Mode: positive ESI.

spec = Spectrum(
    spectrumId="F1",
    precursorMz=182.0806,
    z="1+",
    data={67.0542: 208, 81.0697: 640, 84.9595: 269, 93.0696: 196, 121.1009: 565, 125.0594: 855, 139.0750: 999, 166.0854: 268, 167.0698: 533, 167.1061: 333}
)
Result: The ion is C9H12NO3+. Retention time: 53 s.
Assigned peaks: 139.0750 = C8H11O2+ (loss of HNCO); 125.0594 = C7H9O2+ (loss of C2H3NO); 93.0696 = C7H9+ (loss of C2H3NO3); 81.0697 = C6H9+ (loss of C3H3NO3); 67.0542 = C5H7+ (loss of C4H5NO3)

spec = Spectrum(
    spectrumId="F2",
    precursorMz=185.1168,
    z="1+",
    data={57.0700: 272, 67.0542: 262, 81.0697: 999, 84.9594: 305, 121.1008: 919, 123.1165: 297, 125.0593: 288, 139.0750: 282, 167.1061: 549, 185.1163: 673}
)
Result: C10H17O3+; most likely C10H16O3 as [M+H]+. No structure assigned. Retention time: 49 s.
Assigned peaks: 185.1163 = precursor; 167.1061 = C10H15O2+ (loss of H2O); 139.0750 = C8H11O2+ (loss of C2H6O); 125.0593 = C7H9O2+ (loss of C3H8O); 123.1165 = C9H15+ (loss of CH2O3); 121.1008 = C9H13+ (loss of CH2O2 + H2O); 81.0697 = C6H9+ (loss of C4H8O3); 67.0542 = C5H7+ (loss of C5H10O3); 57.0700 = C4H9+ (loss of C6H8O3)

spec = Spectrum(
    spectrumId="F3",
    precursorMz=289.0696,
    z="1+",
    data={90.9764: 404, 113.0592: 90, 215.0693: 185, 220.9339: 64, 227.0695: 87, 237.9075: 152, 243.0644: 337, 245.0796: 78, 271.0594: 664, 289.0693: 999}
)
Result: C15H13O6+; most likely C15H12O6 as [M+H]+. No structure assigned. Retention time: 53 s.
Possible structures for C15H12O6 [M+H]+ (probability): Dehydroaltenusin, COc1cc(O)c2c(c1)C1=CC(=O)C(O)=CC1(C)OC2=O 30%; COc1cc(O)c2c(c1)C1(C=C(O)C(=O)C=C1C)OC2=O 12%; Alterlactone, COc1cc(O)c2c(c1)-c1cc(O)c(O)cc1COC2=O 7%; COc1cc(O)c2c(c1)C(=O)C1=C(C(=O)OC(C)C1)C2=O 3%; something else 48%
Assigned peaks: 289.0693 = precursor; 271.0594 = C15H11O5+ (loss of H2O); 245.0796 = C14H13O4+ (loss of CO2); 243.0644 = C14H11O4+ (loss of CH2O2); 227.0695 = C14H11O3+ (loss of CH2O3); 215.0693 = C13H11O3+ (loss of C2H2O3)

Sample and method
Acquired on: Q Exactive
Run type: blank
Method: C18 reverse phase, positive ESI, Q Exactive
Title: Chemical and Genetic Fungal Diversity
